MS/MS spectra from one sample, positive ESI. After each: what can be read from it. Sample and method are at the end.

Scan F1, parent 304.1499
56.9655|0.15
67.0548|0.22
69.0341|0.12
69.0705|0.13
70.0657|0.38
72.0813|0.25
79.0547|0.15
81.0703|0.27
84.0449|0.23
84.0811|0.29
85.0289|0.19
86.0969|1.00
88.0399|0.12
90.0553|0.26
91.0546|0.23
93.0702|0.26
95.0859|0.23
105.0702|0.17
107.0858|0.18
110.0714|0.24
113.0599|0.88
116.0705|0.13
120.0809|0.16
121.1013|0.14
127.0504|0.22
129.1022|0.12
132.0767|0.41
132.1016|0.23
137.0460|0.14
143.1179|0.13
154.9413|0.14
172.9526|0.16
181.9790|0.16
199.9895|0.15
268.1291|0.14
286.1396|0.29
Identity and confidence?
Tentative composition C12H22N3O6+. Eluted at 38 s.
Assigned peaks: 67.0548: C5H7+; 69.0341: C4H5O+; 69.0705: C5H9+; 70.0657: C4H8N+; 72.0813: C4H10N+; 79.0547: C6H7+; 81.0703: C6H9+; 84.0449: C4H6NO+; 84.0811: C5H10N+; 85.0289: C4H5O2+; 86.0969: C5H12N+; 88.0399: C3H6NO2+; 90.0553: C3H8NO2+; 91.0546: C7H7+; 93.0702: C7H9+; 95.0859: C7H11+; 105.0702: C8H9+; 107.0858: C8H11+; 110.0714: C5H8N3+; 113.0599: C6H9O2+; 116.0705: C5H10NO2+; 120.0809: C8H10N+; 121.1013: C9H13+; 127.0504: C5H7N2O2+; 129.1022: C6H13N2O+; 132.0767: C4H10N3O2+; 132.1016: C6H14NO2+; 143.1179: C7H15N2O+; 268.1291: C12H18N3O4+; 286.1396: C12H20N3O5+

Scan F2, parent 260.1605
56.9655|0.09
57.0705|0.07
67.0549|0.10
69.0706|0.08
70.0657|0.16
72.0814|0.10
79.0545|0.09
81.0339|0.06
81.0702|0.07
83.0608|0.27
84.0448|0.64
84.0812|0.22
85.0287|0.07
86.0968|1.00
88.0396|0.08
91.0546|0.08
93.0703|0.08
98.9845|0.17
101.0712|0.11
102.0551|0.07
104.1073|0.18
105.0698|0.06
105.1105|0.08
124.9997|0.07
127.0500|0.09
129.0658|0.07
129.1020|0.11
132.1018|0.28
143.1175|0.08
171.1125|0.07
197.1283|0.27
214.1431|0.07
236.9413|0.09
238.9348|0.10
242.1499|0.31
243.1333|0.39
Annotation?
C11H22N3O4+; most likely C11H21N3O4 as [M+H]+. No structure assigned. Eluted at 49 s.
Assigned peaks: 57.0705: C4H9+; 67.0549: C5H7+; 69.0706: C5H9+; 70.0657: C4H8N+; 72.0814: C4H10N+; 79.0545: C6H7+; 81.0339: C5H5O+; 81.0702: C6H9+; 83.0608: C4H7N2+; 84.0448: C4H6NO+; 84.0812: C5H10N+; 85.0287: C4H5O2+; 86.0968: C5H12N+; 88.0396: C3H6NO2+; 91.0546: C7H7+; 93.0703: C7H9+; 101.0712: C4H9N2O+; 102.0551: C4H8NO2+; 104.1073: C5H14NO+; 105.0698: C8H9+; 127.0500: C5H7N2O2+; 129.0658: C5H9N2O2+; 129.1020: C6H13N2O+; 132.1018: C6H14NO2+; 143.1175: C7H15N2O+; 171.1125: C8H15N2O2+; 197.1283: C10H17N2O2+; 242.1499: C11H20N3O3+; 243.1333: C11H19N2O4+

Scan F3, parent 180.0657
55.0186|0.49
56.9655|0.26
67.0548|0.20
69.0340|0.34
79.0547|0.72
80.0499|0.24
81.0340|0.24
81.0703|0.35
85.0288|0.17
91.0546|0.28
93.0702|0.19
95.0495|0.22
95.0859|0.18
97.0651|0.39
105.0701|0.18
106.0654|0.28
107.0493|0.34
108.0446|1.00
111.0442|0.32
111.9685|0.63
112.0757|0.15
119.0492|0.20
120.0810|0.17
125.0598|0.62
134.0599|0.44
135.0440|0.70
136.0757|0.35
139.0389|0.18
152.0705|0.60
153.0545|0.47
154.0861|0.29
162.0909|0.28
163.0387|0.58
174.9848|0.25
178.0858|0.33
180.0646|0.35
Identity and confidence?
Tentative composition C9H10NO3+. Eluted at 66 s.
Structure candidates for C9H11NO4 [M+H-H2O]+, most likely first: dopa, NC(Cc1ccc(O)c(O)c1)C(=O)O, p=0.19; not listed, p=0.81
Assigned peaks: 55.0186: C3H3O+; 67.0548: C5H7+; 69.0340: C4H5O+; 79.0547: C6H7+; 80.0499: C5H6N+; 81.0340: C5H5O+; 81.0703: C6H9+; 85.0288: C4H5O2+; 91.0546: C7H7+; 93.0702: C7H9+; 95.0495: C6H7O+; 97.0651: C6H9O+; 105.0701: C8H9+; 106.0654: C7H8N+; 107.0493: C7H7O+; 108.0446: C6H6NO+; 111.0442: C6H7O2+; 119.0492: C8H7O+; 125.0598: C7H9O2+; 134.0599: C8H8NO+; 135.0440: C8H7O2+; 136.0757: C8H10NO+; 139.0389: C7H7O3+; 152.0705: C8H10NO2+; 153.0545: C8H9O3+; 163.0387: C9H7O3+; 180.0646: precursor

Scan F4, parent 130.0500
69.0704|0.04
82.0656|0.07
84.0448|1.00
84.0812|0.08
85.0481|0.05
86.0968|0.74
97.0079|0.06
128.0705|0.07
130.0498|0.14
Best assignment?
The ion is C5H8NO3+. May be an in-source fragment. Eluted at 108 s.
Assigned peaks: 84.0448: C4H6NO+; 130.0498: precursor

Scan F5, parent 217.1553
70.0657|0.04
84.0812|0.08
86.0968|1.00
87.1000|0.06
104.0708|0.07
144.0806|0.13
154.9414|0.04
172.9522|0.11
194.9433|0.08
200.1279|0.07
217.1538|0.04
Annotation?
C10H21N2O3+; most likely C10H20N2O3 as [M+H]+. No structure assigned. Eluted at 127 s.
Assigned peaks: 70.0657: C4H8N+; 84.0812: C5H10N+; 86.0968: C5H12N+; 104.0708: C4H10NO2+; 200.1279: C10H18NO3+; 217.1538: precursor

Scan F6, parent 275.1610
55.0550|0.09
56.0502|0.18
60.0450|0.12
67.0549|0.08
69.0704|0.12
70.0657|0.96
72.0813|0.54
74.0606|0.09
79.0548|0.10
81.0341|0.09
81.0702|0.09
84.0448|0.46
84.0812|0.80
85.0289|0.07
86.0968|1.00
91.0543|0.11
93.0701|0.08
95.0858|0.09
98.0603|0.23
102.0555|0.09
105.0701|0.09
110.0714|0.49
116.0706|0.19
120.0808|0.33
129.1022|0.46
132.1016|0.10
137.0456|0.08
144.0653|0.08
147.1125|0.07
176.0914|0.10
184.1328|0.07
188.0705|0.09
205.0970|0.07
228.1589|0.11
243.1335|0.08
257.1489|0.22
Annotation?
C12H23N2O5+; most likely C12H22N2O5 as [M+H]+. No structure assigned. Eluted at 129 s.
Assigned peaks: 55.0550: C4H7+; 56.0502: C3H6N+; 60.0450: C2H6NO+; 67.0549: C5H7+; 69.0704: C5H9+; 70.0657: C4H8N+; 72.0813: C4H10N+; 74.0606: C3H8NO+; 79.0548: C6H7+; 81.0341: C5H5O+; 81.0702: C6H9+; 84.0448: C4H6NO+; 84.0812: C5H10N+; 85.0289: C4H5O2+; 86.0968: C5H12N+; 91.0543: C7H7+; 93.0701: C7H9+; 95.0858: C7H11+; 98.0603: C5H8NO+; 102.0555: C4H8NO2+; 105.0701: C8H9+; 116.0706: C5H10NO2+; 120.0808: C8H10N+; 129.1022: C6H13N2O+; 132.1016: C6H14NO2+; 137.0456: C4H9O5+; 144.0653: C6H10NO3+; 147.1125: C6H15N2O2+; 176.0914: C7H14NO4+; 184.1328: C10H18NO2+; 205.0970: C11H13N2O2+; 243.1335: C11H19N2O4+; 257.1489: C12H21N2O4+

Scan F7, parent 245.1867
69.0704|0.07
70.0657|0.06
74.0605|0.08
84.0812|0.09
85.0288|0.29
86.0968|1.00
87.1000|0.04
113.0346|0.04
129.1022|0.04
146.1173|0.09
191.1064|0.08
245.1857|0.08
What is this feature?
C12H25N2O3+; most likely C12H24N2O3 as [M+H]+. No structure assigned. Eluted at 134 s.
Assigned peaks: 69.0704: C5H9+; 70.0657: C4H8N+; 74.0605: C3H8NO+; 84.0812: C5H10N+; 85.0288: C4H5O2+; 86.0968: C5H12N+; 113.0346: C4H5N2O2+; 129.1022: C6H13N2O+; 146.1173: C7H16NO2+; 245.1857: precursor

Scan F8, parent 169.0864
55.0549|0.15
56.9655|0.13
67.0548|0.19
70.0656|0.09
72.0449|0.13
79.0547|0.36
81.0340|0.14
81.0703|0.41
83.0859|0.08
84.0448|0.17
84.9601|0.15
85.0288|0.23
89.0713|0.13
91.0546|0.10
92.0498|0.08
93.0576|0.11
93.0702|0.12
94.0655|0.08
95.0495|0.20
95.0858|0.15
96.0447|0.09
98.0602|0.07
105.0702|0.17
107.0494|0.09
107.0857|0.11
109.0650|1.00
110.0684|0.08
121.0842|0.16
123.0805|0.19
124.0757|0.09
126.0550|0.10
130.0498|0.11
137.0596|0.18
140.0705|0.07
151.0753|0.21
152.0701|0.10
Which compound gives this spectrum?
The ion is C9H13O3+. Eluted at 142 s.
Assigned peaks: 55.0549: C4H7+; 67.0548: C5H7+; 79.0547: C6H7+; 81.0340: C5H5O+; 81.0703: C6H9+; 83.0859: C6H11+; 85.0288: C4H5O2+; 91.0546: C7H7+; 93.0702: C7H9+; 95.0495: C6H7O+; 95.0858: C7H11+; 105.0702: C8H9+; 107.0494: C7H7O+; 107.0857: C8H11+; 109.0650: C7H9O+; 123.0805: C8H11O+; 137.0596: C8H9O2+; 151.0753: C9H11O2+

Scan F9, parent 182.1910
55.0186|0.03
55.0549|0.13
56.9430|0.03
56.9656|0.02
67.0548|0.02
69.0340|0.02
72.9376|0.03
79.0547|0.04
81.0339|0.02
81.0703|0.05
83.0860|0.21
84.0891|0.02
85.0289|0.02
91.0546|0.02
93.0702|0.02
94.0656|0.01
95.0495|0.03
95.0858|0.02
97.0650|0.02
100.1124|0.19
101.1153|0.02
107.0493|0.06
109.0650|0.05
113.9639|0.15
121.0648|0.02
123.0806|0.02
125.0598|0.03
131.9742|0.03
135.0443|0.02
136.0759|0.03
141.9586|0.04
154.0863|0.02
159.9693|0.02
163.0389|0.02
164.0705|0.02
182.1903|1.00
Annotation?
The ion is C12H24N+. Eluted at 142 s.
Assigned peaks: 55.0549: C4H7+; 67.0548: C5H7+; 79.0547: C6H7+; 81.0703: C6H9+; 83.0860: C6H11+; 93.0702: C7H9+; 95.0858: C7H11+; 100.1124: C6H14N+; 182.1903: precursor

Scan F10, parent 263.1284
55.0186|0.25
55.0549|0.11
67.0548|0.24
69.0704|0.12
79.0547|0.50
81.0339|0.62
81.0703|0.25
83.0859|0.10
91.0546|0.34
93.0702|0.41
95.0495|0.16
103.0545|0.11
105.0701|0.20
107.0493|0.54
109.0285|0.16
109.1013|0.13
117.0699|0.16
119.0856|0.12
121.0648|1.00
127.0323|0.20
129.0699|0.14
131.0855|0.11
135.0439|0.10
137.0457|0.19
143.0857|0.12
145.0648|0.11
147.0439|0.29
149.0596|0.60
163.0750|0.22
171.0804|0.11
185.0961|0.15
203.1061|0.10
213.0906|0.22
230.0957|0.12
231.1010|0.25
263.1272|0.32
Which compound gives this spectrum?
The ion is C15H19O4+. Eluted at 146 s.
Assigned peaks: 55.0186: C3H3O+; 55.0549: C4H7+; 67.0548: C5H7+; 69.0704: C5H9+; 79.0547: C6H7+; 81.0339: C5H5O+; 81.0703: C6H9+; 83.0859: C6H11+; 91.0546: C7H7+; 93.0702: C7H9+; 95.0495: C6H7O+; 103.0545: C8H7+; 105.0701: C8H9+; 107.0493: C7H7O+; 109.0285: C6H5O2+; 109.1013: C8H13+; 117.0699: C9H9+; 119.0856: C9H11+; 121.0648: C8H9O+; 129.0699: C10H9+; 131.0855: C10H11+; 135.0439: C8H7O2+; 143.0857: C11H11+; 145.0648: C10H9O+; 147.0439: C9H7O2+; 149.0596: C9H9O2+; 163.0750: C10H11O2+; 171.0804: C12H11O+; 185.0961: C13H13O+; 203.1061: C13H15O2+; 213.0906: C14H13O2+; 231.1010: C14H15O3+; 263.1272: precursor

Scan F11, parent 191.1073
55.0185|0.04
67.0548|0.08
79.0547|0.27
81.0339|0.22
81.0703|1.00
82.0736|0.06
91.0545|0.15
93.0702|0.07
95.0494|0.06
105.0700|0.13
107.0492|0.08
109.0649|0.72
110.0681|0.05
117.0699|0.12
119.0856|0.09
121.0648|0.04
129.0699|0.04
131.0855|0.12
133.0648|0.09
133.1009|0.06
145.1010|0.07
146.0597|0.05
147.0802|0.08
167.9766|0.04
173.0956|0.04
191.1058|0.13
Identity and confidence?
The ion is C12H15O2+. Eluted at 146 s.
Assigned peaks: 55.0185: C3H3O+; 67.0548: C5H7+; 79.0547: C6H7+; 81.0339: C5H5O+; 81.0703: C6H9+; 91.0545: C7H7+; 93.0702: C7H9+; 95.0494: C6H7O+; 105.0700: C8H9+; 107.0492: C7H7O+; 109.0649: C7H9O+; 117.0699: C9H9+; 119.0856: C9H11+; 121.0648: C8H9O+; 129.0699: C10H9+; 131.0855: C10H11+; 133.0648: C9H9O+; 133.1009: C10H13+; 145.1010: C11H13+; 147.0802: C10H11O+; 173.0956: C12H13O+; 191.1058: precursor

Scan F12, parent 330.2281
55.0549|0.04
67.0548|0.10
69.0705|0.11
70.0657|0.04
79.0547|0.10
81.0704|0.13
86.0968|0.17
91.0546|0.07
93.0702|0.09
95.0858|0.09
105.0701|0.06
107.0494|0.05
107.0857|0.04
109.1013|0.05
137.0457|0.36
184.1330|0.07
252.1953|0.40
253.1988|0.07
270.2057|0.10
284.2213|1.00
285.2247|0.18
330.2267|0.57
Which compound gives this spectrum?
C17H32NO5+; most likely C17H31NO5 as [M+H]+. No structure assigned. Eluted at 148 s.
Assigned peaks: 55.0549: C4H7+; 67.0548: C5H7+; 69.0705: C5H9+; 70.0657: C4H8N+; 79.0547: C6H7+; 81.0704: C6H9+; 86.0968: C5H12N+; 91.0546: C7H7+; 93.0702: C7H9+; 95.0858: C7H11+; 105.0701: C8H9+; 107.0494: C7H7O+; 107.0857: C8H11+; 109.1013: C8H13+; 137.0457: C4H9O5+; 184.1330: C10H18NO2+; 252.1953: C15H26NO2+; 270.2057: C15H28NO3+; 284.2213: C16H30NO3+; 330.2267: precursor

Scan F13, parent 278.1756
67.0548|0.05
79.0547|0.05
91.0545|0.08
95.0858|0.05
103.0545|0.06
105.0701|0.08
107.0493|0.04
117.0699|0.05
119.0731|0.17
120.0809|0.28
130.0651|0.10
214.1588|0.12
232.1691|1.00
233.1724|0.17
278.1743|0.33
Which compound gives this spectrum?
C16H24NO3+; most likely C16H23NO3 as [M+H]+. No structure assigned. Class: Carboxylic acids and derivatives. Eluted at 149 s.
Structure candidates for C16H23NO3 [M+H]+, most likely first: CCCCCC(=O)CNC(Cc1ccccc1)C(=O)O (in silico), p=0.18; not listed, p=0.82
Assigned peaks: 67.0548: C5H7+; 79.0547: C6H7+; 91.0545: C7H7+; 95.0858: C7H11+; 103.0545: C8H7+; 105.0701: C8H9+; 107.0493: C7H7O+; 117.0699: C9H9+; 119.0731: C8H9N+•; 120.0809: C8H10N+; 130.0651: C9H8N+; 214.1588: C15H20N+; 232.1691: C15H22NO+; 278.1743: precursor

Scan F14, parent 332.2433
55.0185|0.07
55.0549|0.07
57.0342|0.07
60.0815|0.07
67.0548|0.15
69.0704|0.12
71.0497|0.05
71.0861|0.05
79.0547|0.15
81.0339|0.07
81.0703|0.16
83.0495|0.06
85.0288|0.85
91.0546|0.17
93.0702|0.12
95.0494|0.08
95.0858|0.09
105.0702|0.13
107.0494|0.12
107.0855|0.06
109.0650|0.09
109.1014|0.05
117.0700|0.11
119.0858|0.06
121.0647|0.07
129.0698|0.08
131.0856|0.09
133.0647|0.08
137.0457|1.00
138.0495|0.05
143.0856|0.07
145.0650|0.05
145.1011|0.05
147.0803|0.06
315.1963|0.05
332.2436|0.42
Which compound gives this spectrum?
Lipid: CAR 10:0;O (C17H33NO5, [M+H]+). Eluted at 151 s.
Assigned peaks: 55.0185: C3H3O+; 55.0549: C4H7+; 57.0342: C3H5O+; 60.0815: C3H10N+; 67.0548: C5H7+; 69.0704: C5H9+; 71.0497: C4H7O+; 71.0861: C5H11+; 79.0547: C6H7+; 81.0339: C5H5O+; 81.0703: C6H9+; 83.0495: C5H7O+; 85.0288: C4H5O2+; 91.0546: C7H7+; 93.0702: C7H9+; 95.0494: C6H7O+; 95.0858: C7H11+; 105.0702: C8H9+; 107.0494: C7H7O+; 107.0855: C8H11+; 109.0650: C7H9O+; 109.1014: C8H13+; 117.0700: C9H9+; 119.0858: C9H11+; 121.0647: C8H9O+; 129.0698: C10H9+; 131.0856: C10H11+; 133.0647: C9H9O+; 137.0457: C4H9O5+; 143.0856: C11H11+; 145.0650: C10H9O+; 145.1011: C11H13+; 147.0803: C10H11O+; 332.2436: precursor

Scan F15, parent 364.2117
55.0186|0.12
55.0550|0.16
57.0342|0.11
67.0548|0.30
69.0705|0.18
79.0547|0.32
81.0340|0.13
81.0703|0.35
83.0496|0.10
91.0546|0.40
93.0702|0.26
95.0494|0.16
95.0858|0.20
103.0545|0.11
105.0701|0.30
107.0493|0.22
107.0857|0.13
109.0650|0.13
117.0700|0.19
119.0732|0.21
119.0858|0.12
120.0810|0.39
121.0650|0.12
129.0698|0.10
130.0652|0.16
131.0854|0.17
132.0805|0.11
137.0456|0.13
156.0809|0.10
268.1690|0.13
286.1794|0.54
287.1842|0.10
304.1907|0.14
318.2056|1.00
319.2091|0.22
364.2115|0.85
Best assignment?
C20H30NO5+; most likely C20H29NO5 as [M+H]+. No structure assigned. Eluted at 152 s.
Assigned peaks: 55.0186: C3H3O+; 55.0550: C4H7+; 57.0342: C3H5O+; 67.0548: C5H7+; 69.0705: C5H9+; 79.0547: C6H7+; 81.0340: C5H5O+; 81.0703: C6H9+; 83.0496: C5H7O+; 91.0546: C7H7+; 93.0702: C7H9+; 95.0494: C6H7O+; 95.0858: C7H11+; 103.0545: C8H7+; 105.0701: C8H9+; 107.0493: C7H7O+; 107.0857: C8H11+; 109.0650: C7H9O+; 117.0700: C9H9+; 119.0732: C8H9N+•; 119.0858: C9H11+; 120.0810: C8H10N+; 121.0650: C8H9O+; 129.0698: C10H9+; 130.0652: C9H8N+; 131.0854: C10H11+; 132.0805: C9H10N+; 137.0456: C4H9O5+; 156.0809: C11H10N+; 268.1690: C18H22NO+; 286.1794: C18H24NO2+; 304.1907: C18H26NO3+; 318.2056: C19H28NO3+; 364.2115: precursor

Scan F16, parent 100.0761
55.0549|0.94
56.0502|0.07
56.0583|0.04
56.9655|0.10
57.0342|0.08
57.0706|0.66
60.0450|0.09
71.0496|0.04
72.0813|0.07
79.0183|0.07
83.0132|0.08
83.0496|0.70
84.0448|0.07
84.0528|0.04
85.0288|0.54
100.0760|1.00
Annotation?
The ion is C5H10NO+. Eluted at 153 s.
Assigned peaks: 55.0549: C4H7+; 56.0502: C3H6N+; 57.0342: C3H5O+; 57.0706: C4H9+; 60.0450: C2H6NO+; 71.0496: C4H7O+; 72.0813: C4H10N+; 83.0496: C5H7O+; 84.0448: C4H6NO+; 100.0760: precursor

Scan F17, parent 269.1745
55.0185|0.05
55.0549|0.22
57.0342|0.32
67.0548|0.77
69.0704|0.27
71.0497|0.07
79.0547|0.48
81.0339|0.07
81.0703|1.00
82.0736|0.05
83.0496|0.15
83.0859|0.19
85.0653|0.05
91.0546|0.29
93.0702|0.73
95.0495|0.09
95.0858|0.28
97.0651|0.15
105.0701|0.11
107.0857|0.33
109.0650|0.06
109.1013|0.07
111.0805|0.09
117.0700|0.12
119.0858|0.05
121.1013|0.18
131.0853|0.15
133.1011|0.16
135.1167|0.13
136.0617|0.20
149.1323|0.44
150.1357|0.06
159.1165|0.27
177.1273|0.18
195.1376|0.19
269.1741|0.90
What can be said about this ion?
The ion is C15H25O4+. Eluted at 153 s.
Assigned peaks: 55.0185: C3H3O+; 55.0549: C4H7+; 57.0342: C3H5O+; 67.0548: C5H7+; 69.0704: C5H9+; 71.0497: C4H7O+; 79.0547: C6H7+; 81.0339: C5H5O+; 81.0703: C6H9+; 83.0496: C5H7O+; 83.0859: C6H11+; 85.0653: C5H9O+; 91.0546: C7H7+; 93.0702: C7H9+; 95.0495: C6H7O+; 95.0858: C7H11+; 97.0651: C6H9O+; 105.0701: C8H9+; 107.0857: C8H11+; 109.0650: C7H9O+; 109.1013: C8H13+; 111.0805: C7H11O+; 117.0700: C9H9+; 119.0858: C9H11+; 121.1013: C9H13+; 131.0853: C10H11+; 133.1011: C10H13+; 135.1167: C10H15+; 149.1323: C11H17+; 159.1165: C12H15+; 177.1273: C12H17O+; 195.1376: C12H19O2+; 269.1741: precursor

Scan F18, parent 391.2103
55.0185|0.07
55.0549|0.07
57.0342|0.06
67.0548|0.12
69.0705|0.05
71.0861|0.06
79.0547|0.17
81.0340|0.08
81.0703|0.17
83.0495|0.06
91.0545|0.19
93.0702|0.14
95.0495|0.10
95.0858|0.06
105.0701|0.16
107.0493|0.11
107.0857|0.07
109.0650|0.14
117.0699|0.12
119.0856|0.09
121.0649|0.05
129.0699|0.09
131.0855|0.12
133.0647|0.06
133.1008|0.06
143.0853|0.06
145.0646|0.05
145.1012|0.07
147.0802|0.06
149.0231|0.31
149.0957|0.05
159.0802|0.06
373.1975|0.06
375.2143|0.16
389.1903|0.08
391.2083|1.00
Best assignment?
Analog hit: 2(3H)-Furanone, 5-[4-[1-(acetyloxy)-4-oxo-5-[(2Z)-2-penten-1-yl]-2-cyclopenten-1-yl]butyl]dihydro- | CCC=CCC1C(=O)C=CC1(CCCCC1CCC(=O)O1)OC(C)=O | [M+H]+ | delta +42.0106 | +C2H2O. (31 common, 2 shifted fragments) So [M+H]+ of C22H30O6. Treat the relationship as a lead only. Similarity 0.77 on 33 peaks. Eluted at 155 s.
Assigned peaks: 55.0185: C3H3O+; 55.0549: C4H7+; 67.0548: C5H7+; 69.0705: C5H9+; 79.0547: C6H7+; 81.0703: C6H9+; 83.0495: C5H7O+; 91.0545: C7H7+; 93.0702: C7H9+; 95.0495: C6H7O+; 95.0858: C7H11+; 105.0701: C8H9+; 107.0493: C7H7O+; 107.0857: C8H11+; 109.0650: C7H9O+; 117.0699: C9H9+; 119.0856: C9H11+; 121.0649: C8H9O+; 129.0699: C10H9+; 131.0855: C10H11+; 133.0647: C9H9O+; 133.1008: C10H13+; 143.0853: C11H11+; 145.0646: C10H9O+; 145.1012: C11H13+; 147.0802: C10H11O+; 149.0957: C10H13O+; 159.0802: C11H11O+; 391.2083: precursor

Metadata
Organism: Mus musculus
Acquired on: Q Exactive Plus
Run details: material: oesophagus; treatment: infected, benznidazole; strain: C3H/HeJ; method: C8 column, positive mode, Q Exactive Plus; time: 17 days after infection; health: acute Chagas disease
Data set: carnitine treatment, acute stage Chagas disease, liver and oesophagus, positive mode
Keywords: Chagas disease, treatment, carnitine, benznidazole, liver, oesophagus
